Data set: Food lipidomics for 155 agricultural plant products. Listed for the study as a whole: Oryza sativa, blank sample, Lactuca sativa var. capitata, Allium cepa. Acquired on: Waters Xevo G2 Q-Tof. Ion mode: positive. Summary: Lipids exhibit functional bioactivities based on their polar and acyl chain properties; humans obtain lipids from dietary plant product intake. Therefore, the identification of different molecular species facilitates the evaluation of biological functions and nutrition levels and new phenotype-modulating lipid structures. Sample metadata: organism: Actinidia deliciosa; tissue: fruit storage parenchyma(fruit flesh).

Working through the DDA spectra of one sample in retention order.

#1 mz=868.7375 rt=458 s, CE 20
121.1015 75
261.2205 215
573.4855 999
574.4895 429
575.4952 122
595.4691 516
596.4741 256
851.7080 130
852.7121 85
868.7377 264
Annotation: Level 3: TG 52:6 | C55H94O6 | [M+NH4]+. Only the total of carbons and double bonds is known.
Peak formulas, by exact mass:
- 261.2205: C18H29O+
- 573.4855: C37H65O4+
- 595.4691: C39H63O4+
- 851.7080: C55H95O6+ (NH3 lost)
- 852.7121: C54H94NO6+ (CH4 lost)
- 868.7377: C55H98NO6+ precursor

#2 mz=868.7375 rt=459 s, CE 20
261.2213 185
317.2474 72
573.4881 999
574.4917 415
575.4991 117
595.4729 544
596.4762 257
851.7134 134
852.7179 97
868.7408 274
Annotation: [M+NH4]+ of TG 52:6, C55H94O6 (rule-based lipid annotation). Sum composition; the individual chains are not resolved.
Peak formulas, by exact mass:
- 261.2213: C18H29O+
- 317.2474: C21H33O2+
- 573.4881: C37H65O4+
- 575.4991: C37H67O4+
- 595.4729: C39H63O4+
- 851.7134: C55H95O6+ (NH3 lost)
- 868.7408: C55H98NO6+ precursor

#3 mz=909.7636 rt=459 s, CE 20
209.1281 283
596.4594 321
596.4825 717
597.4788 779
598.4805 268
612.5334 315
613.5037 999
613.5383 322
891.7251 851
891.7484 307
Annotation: Ion formula C57H101N2O6+; adduct and structure open. This ion alone may not settle the call. (p = 0.95).
Peak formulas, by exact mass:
- 209.1281: C11H17N2O2+
- 597.4788: C34H65N2O6+
- 612.5334: C40H70NO3+
- 613.5383: C37H73O6+
- 891.7484: C57H99N2O5+ (H2O lost)

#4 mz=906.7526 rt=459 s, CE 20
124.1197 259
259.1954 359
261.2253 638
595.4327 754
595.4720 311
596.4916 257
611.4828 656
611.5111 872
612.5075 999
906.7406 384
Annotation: Ion formula C58H100NO6+; adduct and structure open. Class: Glycerolipids. (p = 0.93).
Peak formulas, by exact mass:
- 595.4327: C38H59O5+
- 595.4720: C39H63O4+
- 596.4916: C35H66NO6+

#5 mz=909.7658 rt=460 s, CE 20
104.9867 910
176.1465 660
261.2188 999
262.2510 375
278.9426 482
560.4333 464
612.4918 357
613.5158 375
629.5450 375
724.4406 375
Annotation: Ion formula C57H101N2O6+; adduct and structure open. This ion alone may not settle the call. (p = 0.97).
Peak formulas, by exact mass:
- 262.2510: C18H32N+
- 560.4333: C34H58NO5+

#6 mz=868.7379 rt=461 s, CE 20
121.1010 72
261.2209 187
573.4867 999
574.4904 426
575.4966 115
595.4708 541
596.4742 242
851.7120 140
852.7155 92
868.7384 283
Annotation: Lipid: TG 52:6 (C55H94O6, [M+NH4]+).
Peak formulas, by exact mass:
- 261.2209: C18H29O+
- 573.4867: C37H65O4+
- 595.4708: C39H63O4+
- 851.7120: C55H95O6+ (NH3 lost)
- 852.7155: C54H94NO6+ (CH4 lost)
- 868.7384: C55H98NO6+ precursor

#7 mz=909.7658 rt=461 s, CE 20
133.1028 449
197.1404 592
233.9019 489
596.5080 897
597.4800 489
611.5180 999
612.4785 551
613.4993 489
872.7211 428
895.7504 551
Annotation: Ion formula C57H101N2O6+; adduct and structure open. This ion alone may not settle the call. (p = 0.95).
Peak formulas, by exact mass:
- 133.1028: C10H13+
- 596.5080: C39H66NO3+
- 597.4800: C34H65N2O6+
- 611.5180: C39H67N2O3+
- 613.4993: C38H65N2O4+
- 895.7504: C56H99N2O6+ (CH2 lost)

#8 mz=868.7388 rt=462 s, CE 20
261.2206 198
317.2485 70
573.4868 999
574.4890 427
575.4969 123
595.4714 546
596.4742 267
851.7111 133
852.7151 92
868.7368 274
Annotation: Ion formula C55H98NO6+; adduct and structure open. Class: Glycerolipids. (p = 1.00).
Peak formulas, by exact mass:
- 261.2206: C18H29O+
- 317.2485: C21H33O2+
- 573.4868: C37H65O4+
- 595.4714: C39H63O4+
- 851.7111: C55H95O6+ (NH3 lost)
- 852.7151: C54H94NO6+ (CH4 lost)
- 868.7368: C55H98NO6+ precursor

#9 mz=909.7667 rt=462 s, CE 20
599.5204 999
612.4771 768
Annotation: Ion formula C57H101N2O6+; adduct and structure open. This ion alone may not settle the call. (p = 0.95)

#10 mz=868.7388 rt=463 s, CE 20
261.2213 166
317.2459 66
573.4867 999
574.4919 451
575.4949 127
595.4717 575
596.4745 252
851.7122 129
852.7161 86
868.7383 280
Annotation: triacylglycerol; TG 52:6; C55H94O6; [M+NH4]+. Sum composition; the individual chains are not resolved.
Peak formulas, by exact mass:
- 261.2213: C18H29O+
- 317.2459: C21H33O2+
- 573.4867: C37H65O4+
- 595.4717: C39H63O4+
- 851.7122: C55H95O6+ (NH3 lost)
- 852.7161: C54H94NO6+ (CH4 lost)
- 868.7383: C55H98NO6+ precursor

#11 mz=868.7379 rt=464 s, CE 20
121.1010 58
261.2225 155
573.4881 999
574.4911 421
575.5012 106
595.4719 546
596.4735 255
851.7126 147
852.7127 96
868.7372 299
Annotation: Ion formula C55H98NO6+; adduct and structure open. Class: Glycerolipids. (p = 1.00).
Peak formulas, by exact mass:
- 261.2225: C18H29O+
- 573.4881: C37H65O4+
- 575.5012: C37H67O4+
- 595.4719: C39H63O4+
- 851.7126: C55H95O6+ (NH3 lost)
- 852.7127: C54H94NO6+ (CH4 lost)
- 868.7372: C55H98NO6+ precursor

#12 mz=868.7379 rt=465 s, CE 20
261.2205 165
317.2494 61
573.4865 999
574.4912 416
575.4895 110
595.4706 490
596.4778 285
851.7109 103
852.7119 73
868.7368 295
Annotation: Lipid: TG 52:6 (C55H94O6, [M+NH4]+). Only the total of carbons and double bonds is known.
Peak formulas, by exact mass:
- 261.2205: C18H29O+
- 317.2494: C21H33O2+
- 573.4865: C37H65O4+
- 595.4706: C39H63O4+
- 851.7109: C55H95O6+ (NH3 lost)
- 852.7119: C54H94NO6+ (CH4 lost)
- 868.7368: C55H98NO6+ precursor

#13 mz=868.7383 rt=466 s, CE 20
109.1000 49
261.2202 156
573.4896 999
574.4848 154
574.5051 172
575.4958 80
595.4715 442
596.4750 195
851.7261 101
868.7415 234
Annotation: Lipid: TG 52:6 (C55H94O6, [M+NH4]+). Only the total of carbons and double bonds is known.
Peak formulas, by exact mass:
- 109.1000: C8H13+
- 261.2202: C18H29O+
- 573.4896: C37H65O4+
- 574.4848: C36H64NO4+
- 574.5051: C33H68NO6+
- 595.4715: C39H63O4+
- 868.7415: C55H98NO6+ precursor

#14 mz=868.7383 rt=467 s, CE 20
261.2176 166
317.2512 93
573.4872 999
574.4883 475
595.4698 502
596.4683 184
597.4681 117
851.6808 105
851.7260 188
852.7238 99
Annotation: Ion formula C55H98NO6+; adduct and structure open. Class: Glycerolipids. (p = 1.00).
Peak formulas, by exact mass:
- 573.4872: C37H65O4+
- 595.4698: C39H63O4+
- 596.4683: C38H62NO4+

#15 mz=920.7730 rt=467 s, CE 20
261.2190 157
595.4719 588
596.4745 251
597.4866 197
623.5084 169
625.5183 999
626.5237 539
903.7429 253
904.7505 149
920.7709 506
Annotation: Level 3: TG 56:8 | C59H98O6 | [M+NH4]+. Sum composition; the individual chains are not resolved.
Peak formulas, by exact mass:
- 261.2190: C18H29O+
- 595.4719: C39H63O4+
- 597.4866: C39H65O4+
- 623.5084: C41H67O4+
- 625.5183: C41H69O4+
- 903.7429: C59H99O6+ (NH3 lost)
- 920.7709: C59H102NO6+ precursor

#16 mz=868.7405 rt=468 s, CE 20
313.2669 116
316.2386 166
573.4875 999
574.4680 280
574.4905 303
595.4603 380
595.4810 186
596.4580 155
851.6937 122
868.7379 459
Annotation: Ion formula C55H98NO6+; adduct and structure open. Class: Glycerolipids. (p = 0.95).
Peak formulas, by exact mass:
- 573.4875: C37H65O4+
- 868.7379: C55H98NO6+ precursor

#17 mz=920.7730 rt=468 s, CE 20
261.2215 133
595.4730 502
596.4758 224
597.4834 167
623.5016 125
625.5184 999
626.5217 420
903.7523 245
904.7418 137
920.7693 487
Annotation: Lipid: TG 56:8 (C59H98O6, [M+NH4]+).
Peak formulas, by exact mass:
- 261.2215: C18H29O+
- 595.4730: C39H63O4+
- 597.4834: C39H65O4+
- 623.5016: C41H67O4+
- 625.5184: C41H69O4+
- 903.7523: C59H99O6+ (NH3 lost)
- 904.7418: C58H98NO6+ (CH4 lost)
- 920.7693: C59H102NO6+ precursor

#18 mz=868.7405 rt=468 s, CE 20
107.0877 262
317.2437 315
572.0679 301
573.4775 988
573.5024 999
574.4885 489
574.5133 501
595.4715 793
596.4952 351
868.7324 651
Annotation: Ion formula C55H98NO6+; adduct and structure open. Class: Glycerolipids. (p = 0.90).
Peak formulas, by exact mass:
- 574.4885: C36H64NO4+
- 595.4715: C39H63O4+
- 868.7324: C55H98NO6+ precursor

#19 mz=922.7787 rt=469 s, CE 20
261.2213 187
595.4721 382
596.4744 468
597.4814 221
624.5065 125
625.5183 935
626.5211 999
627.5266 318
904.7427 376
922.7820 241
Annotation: Ion formula C59H104NO6+; adduct and structure open. Class: Glycerolipids. (p = 0.94).
Peak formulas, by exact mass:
- 261.2213: C18H29O+
- 595.4721: C39H63O4+
- 625.5183: C41H69O4+
- 922.7820: C59H104NO6+ precursor

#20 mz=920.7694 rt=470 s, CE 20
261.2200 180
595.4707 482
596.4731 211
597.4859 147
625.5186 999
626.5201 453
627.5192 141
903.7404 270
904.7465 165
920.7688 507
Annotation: Ion formula C59H102NO6+; adduct and structure open. Class: Glycerolipids. (p = 1.00).
Peak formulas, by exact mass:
- 261.2200: C18H29O+
- 595.4707: C39H63O4+
- 597.4859: C39H65O4+
- 625.5186: C41H69O4+
- 903.7404: C59H99O6+ (NH3 lost)
- 904.7465: C58H98NO6+ (CH4 lost)
- 920.7688: C59H102NO6+ precursor
